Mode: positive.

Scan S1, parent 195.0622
abundant (over 30%)	106.9987 [C3H7S2+ (C3H8N2O lost)],147.0587 [C5H11N2OS+ (CH4S lost)],118.0324 [C4H8NOS+ (C2H7NS lost)]
less abundant (5 to 30%)	195.0614 [precursor],124.0252 [C3H10NS2+ (C3H5NO lost)],78.9676 [CH3S2+],138.0659,89.0602,93.0705,107.0860,121.1013,149.0961,177.0904,137.0957,177.1277,109.0649,135.1172,159.1169,178.0353 [C6H12NOS2+ (NH3 lost)],71.0610 [C3H7N2+],137.0595,131.0853
low abundance (up to 5%)	77.0061 [C2H5OS+],97.0652 [C6H9O+ (H6N2S2 lost)],95.0494 [C6H7O+],135.0806,81.0702 [C6H9+],149.1324,79.0546 [C6H7+],95.0861,119.0862,111.0806,67.0546 [C5H7+],69.0705,109.1015,153.0908
Annotation: C6H15N2OS2+; most likely C6H14N2OS2 as [M+H]+. No structure assigned. Class: Carboxylic acids and derivatives. Observed at 240 s.
Chance of each structure for C6H14N2OS2 [M+H]+: CSSCCNC(=O)CCN (in silico) (21%) | not listed (79%)

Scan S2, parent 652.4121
abundant (over 30%)	89.0601 [C4H9O2+],133.0859 [C6H13O3+]
less abundant (5 to 30%)	87.0446 [C4H7O2+],177.1121 [C8H17O4+]
low abundance (up to 5%)	131.0704 [C6H11O3+],73.0654 [C4H9O+],107.0706,175.0965 [C8H15O4+],117.0911 [C6H13O2+]
Annotation: Level 3: C28H58O15 | [M+NH4]+ | HO-PEG14-OH or isomer | C(COCCOCCOCCOCCOCCOCCOCCOCCOCCOCCOCCO)OCCOCCO. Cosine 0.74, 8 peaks. Observed at 241 s.

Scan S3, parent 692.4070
abundant (over 30%)	89.0602 [C4H9O2+],133.0860 [C6H13O3+],87.0445 [C4H7O2+]
less abundant (5 to 30%)	99.0444 [C5H7O2+],111.0444 [C6H7O2+],69.0341 [C4H5O+],155.0706 [C8H11O3+],83.0497 [C5H7O+],125.0597 [C7H9O2+],177.1120 [C8H17O4+],73.0289 [C3H5O2+]
low abundance (up to 5%)	74.0969,219.9120,131.0706 [C6H11O3+],73.0654,107.0711,219.9343,173.0798,129.0547,58.0658,137.0595,81.0340,55.0548,95.0494,117.0906,151.0966,556.9940,203.9363,199.0966,301.2713,407.0805,69.0655
Annotation: C30H62NO16+; most likely C30H58O16 as [M+NH4]+. No structure assigned. Observed at 242 s.

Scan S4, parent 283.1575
abundant (over 30%)	165.0581 [C6H13O3S+],93.0010 [C2H5O2S+],121.0320 [C4H9O2S+],62.9906 [CH3OS+],227.0948 [C8H19O5S+ (C4H8 lost)]
less abundant (5 to 30%)	89.0602 [C4H9O2+],183.0686 [C6H15O4S+],77.0061 [C2H5OS+],283.1570 [precursor],74.9905 [C2H3OS+],57.0706 [C4H9+],139.0424 [C4H11O3S+],55.0550 [C4H7+],209.0844 [C8H17O4S+ (C4H10O lost)],58.9957 [C2H3S+],101.0965 [C6H13O+]
low abundance (up to 5%)	83.0861,133.0861,107.0706,137.0268,73.0654,145.1225
Annotation: C12H27O5S+; most likely C12H26O5S as [M+H]+. No structure assigned. Observed at 242 s.
Chance of each structure for C12H26O5S [M+H]+: CCCCOCCOCCOCCS(=O)(=O)CC (in silico) (13%) | not listed (87%)

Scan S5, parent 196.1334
abundant (over 30%)	140.0707 [C7H10NO2+ (C4H8 lost)]
less abundant (5 to 30%)	58.0658 [C3H8N+],196.1333 [precursor],57.0706 [C4H9+],98.0605 [C5H8NO+ (C6H10O lost)]
low abundance (up to 5%)	172.9922,81.0341,122.0601,164.0706
Annotation: Ion formula C11H18NO2+; adduct and structure open. Observed at 242 s.

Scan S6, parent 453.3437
abundant (over 30%)	453.3435 [precursor],100.1125 [C6H14N+],209.1649 [C12H21N2O+],210.1489 [C12H20NO2+],435.3330 [C24H43N4O3+ (H2O lost)]
less abundant (5 to 30%)	182.1540 [C11H20NO+],226.1914 [C12H24N3O+],336.2280,326.2801 [C18H36N3O2+],128.0706 [C6H10NO2+],83.0861 [C6H11+],139.0867 [C7H11N2O+],111.0444 [C6H7O2+]
low abundance (up to 5%)	55.0549 [C4H7+],228.1591,227.1756 [C12H23N2O2+],140.0708 [C7H10NO2+],335.2438,417.3263,127.0870,219.1546,308.2706,100.0761,117.1388,110.0603,192.1387,70.0659,112.0763,343.3069,89.0602,435.2627,147.1165,126.0913,98.0967,112.1124,74.0970
Annotation: Ion formula C24H45N4O4+; adduct and structure open. Class: Lactams. Observed at 243 s.

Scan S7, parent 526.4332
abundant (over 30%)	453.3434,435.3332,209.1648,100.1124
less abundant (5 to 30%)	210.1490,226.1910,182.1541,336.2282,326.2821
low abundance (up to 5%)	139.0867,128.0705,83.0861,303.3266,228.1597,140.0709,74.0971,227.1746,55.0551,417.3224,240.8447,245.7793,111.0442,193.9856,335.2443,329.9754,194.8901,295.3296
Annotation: Not annotated. Observed at 244 s.

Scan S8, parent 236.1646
abundant (over 30%)	218.1540 [C14H20NO+ (H2O lost)],236.1646 [precursor]
less abundant (5 to 30%)	190.1591 [C13H20N+ (CH2O2 lost)]
low abundance (up to 5%)	218.0029,112.0759,218.1920,163.0756,72.0449,106.0659,192.0113,222.9591,190.1242,190.0864,105.0704,69.0705,116.9653,95.0849,93.0576,180.7927
Annotation: C14H22NO2+; most likely C14H21NO2 as [M+H]+. No structure assigned. Class: Pyridines and derivatives. Observed at 244 s.

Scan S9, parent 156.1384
abundant (over 30%)	72.0450 [C3H6NO+ (C6H12 lost)],156.1382 [precursor]
less abundant (5 to 30%)	114.0916 [C6H12NO+ (C3H6 lost)],128.1071 [C7H14NO+ (C2H4 lost)],132.9785,112.0759 [C6H10NO+ (C3H8 lost)],69.0705 [C5H9+ (C4H9NO lost)],55.0549 [C4H7+],102.0917 [C5H12NO+ (C4H6 lost)]
low abundance (up to 5%)	100.0761 [C5H10NO+ (C4H8 lost)],86.0970,128.1431,57.0706,110.9904,128.0703,72.9377,100.1123,72.0813,71.0497,113.9638,118.9631,83.0859,130.9821
Annotation: Ion formula C9H18NO+; adduct and structure open. May be an in-source fragment. Observed at 244 s.

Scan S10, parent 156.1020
abundant (over 30%)	156.1019 [precursor]
less abundant (5 to 30%)	72.0450 [C3H6NO+ (C5H8O lost)],112.0760 [C6H10NO+ (C2H4O lost)]
low abundance (up to 5%)	69.0705 [C5H9+ (C3H5NO2 lost)],128.1071 [C7H14NO+ (CO lost)],132.9785,114.0916 [C6H12NO+ (C2H2O lost)],102.0917 [C5H12NO+ (C3H2O lost)],55.0549 [C4H7+],100.0765,86.0971,100.1125
Annotation: Ion formula C8H14NO2+; adduct and structure open. May be an in-source fragment. Observed at 245 s.

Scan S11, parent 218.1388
abundant (over 30%)	156.1019 [C8H14NO2+ (C2H6O2 lost)],112.0759 [C6H10NO+]
less abundant (5 to 30%)	69.0705 [C5H9+]
low abundance (up to 5%)	130.0863,218.1361,84.0813
Annotation: Ion formula C10H20NO4+; adduct and structure open. Observed at 246 s.

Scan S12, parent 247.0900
abundant (over 30%)	230.0872 [C13H14N2S+•]
less abundant (5 to 30%)	247.0900 [precursor],140.0165 [C6H6NOS+],198.1152
low abundance (up to 5%)	154.0321,229.0796,197.1073,215.0634,124.0219
Annotation: C13H15N2OS+; most likely C13H14N2OS as [M+H]+. No structure assigned. Observed at 249 s.

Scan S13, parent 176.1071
abundant (over 30%)	176.1070 [precursor]
less abundant (5 to 30%)	158.0965 [C11H12N+ (H2O lost)],106.0656 [C7H8N+ (C4H6O lost)],72.0450 [C3H6NO+]
low abundance (up to 5%)	130.0651 [C9H8N+ (C2H6O lost)],161.0834 [C10H11NO+•],164.0544,173.0598,148.0754 [C9H10NO+ (C2H4 lost)],118.0655 [C8H8N+ (C3H6O lost)],157.0882 [C11H11N+•],120.0449 [C7H6NO+ (C4H8 lost)],158.0600,155.0489,156.0811,115.0323,120.0809 [C8H10N+ (C3H4O lost)],143.0730,71.0497 [C4H7O+],55.0183 [C3H3O+],133.0286,129.9857,148.1116,153.0016,94.0657
Annotation: Ion formula C11H14NO+; adduct and structure open. Observed at 251 s.

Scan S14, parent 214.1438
abundant (over 30%)	196.1333 [C11H18NO2+ (H2O lost)],168.1384 [C10H18NO+ (CH2O2 lost)]
less abundant (5 to 30%)	214.1433 [precursor],86.0970 [C5H12N+],112.0761 [C6H10NO+]
low abundance (up to 5%)	186.0916,154.1229,69.0706,196.0781,196.0547,57.0706
Annotation: Ion formula C11H20NO3+; adduct and structure open. Observed at 253 s.

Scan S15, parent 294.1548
abundant (over 30%)	69.0342 [C4H5O+],87.0446 [C4H7O2+],187.0948,135.0678,186.0917,105.0549 [C4H9O3+],234.9925
less abundant (5 to 30%)	155.0698 [C8H11O3+],208.9768,107.0732,94.0418 [C6H6O+•],134.0599,209.0128,234.1490,173.0810 [C8H13O4+],74.0971,167.9936,136.0763,55.9352,106.0661,72.0450,191.0915 [C8H15O5+],276.1967,116.9662,178.0848,168.9824,276.1565,81.0704 [C6H9+],171.1371,160.0764 [C10H10NO+],105.9795,68.0863,68.0823,64.9506
Annotation: Ion formula C12H24NO7+; adduct and structure open. Another ion of the same compound would help confirm this. Observed at 253 s.

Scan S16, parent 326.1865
abundant (over 30%)	326.1862 [precursor],120.0810 [C8H10N+]
less abundant (5 to 30%)	194.1176 [C11H16NO2+],133.0761 [C8H9N2+],308.1757 [C19H22N3O+ (H2O lost)],158.0965 [C11H12N+]
low abundance (up to 5%)	74.0971 [C4H12N+],176.1070 [C11H14NO+],69.0342 [C4H5O+],108.0811 [C7H10N+],240.1495 [C15H18N3+ (C4H6O2 lost)],106.0654,223.1230,107.0734,116.0497,134.0601,309.1591,201.1021
Annotation: C19H24N3O2+; most likely C19H23N3O2 as [M+H]+. No structure assigned. Class: Benzene and substituted derivatives. Observed at 253 s.

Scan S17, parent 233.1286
abundant (over 30%)	126.0552 [C6H8NO2+],188.0707 [C11H10NO2+ (C2H7N lost)]
less abundant (5 to 30%)	160.0756 [C10H10NO+ (C3H7NO lost)],146.0601 [C9H8NO+ (C4H9NO lost)],132.0808 [C9H10N+]
low abundance (up to 5%)	98.0605 [C5H8NO+],72.0451,218.0672,175.1121,145.1014,175.0757,140.0707,159.1177,173.0960,173.1330,147.1175,133.1012,56.9654,109.0649,215.1440,128.1076,215.1064,134.0604,188.1097,107.0857,106.0657
Annotation: C13H17N2O2+; most likely C13H16N2O2 as [M+H]+. No structure assigned. Class: Benzene and substituted derivatives. Observed at 255 s.
Chance of each structure for C13H16N2O2 [M+H]+: Cc1ccc(NC(=O)C=CC(=O)N(C)C)cc1 (in silico) (10%) | not listed (90%)

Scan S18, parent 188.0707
abundant (over 30%)	188.0706 [precursor],160.0758 [C10H10NO+ (CO lost)],72.0450 [C3H6NO+],146.0601 [C9H8NO+ (C2H2O lost)],132.0809 [C9H10N+ (C2O2 lost)]
less abundant (5 to 30%)	165.0707,167.0557,128.1070
low abundance (up to 5%)	86.0968,117.0577,118.0653 [C8H8N+ (C3H2O2 lost)],145.0523,170.1543,156.1026,156.0645,112.0758,149.0449,131.0490,176.0456,106.0654,114.0914,69.0703,164.9844,130.0667,55.9349,105.0701,91.0543
Annotation: Ion formula C11H10NO2+; adduct and structure open. May be an in-source fragment. Observed at 255 s.

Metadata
MS platform: Q Exactive HF
Preparation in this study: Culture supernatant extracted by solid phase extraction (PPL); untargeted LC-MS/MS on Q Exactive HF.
Material: culture supernatant
Extract: solid phase extraction (PPL)
Dataset: Iron Oxidizing Bacteria Exo-Metabolomics
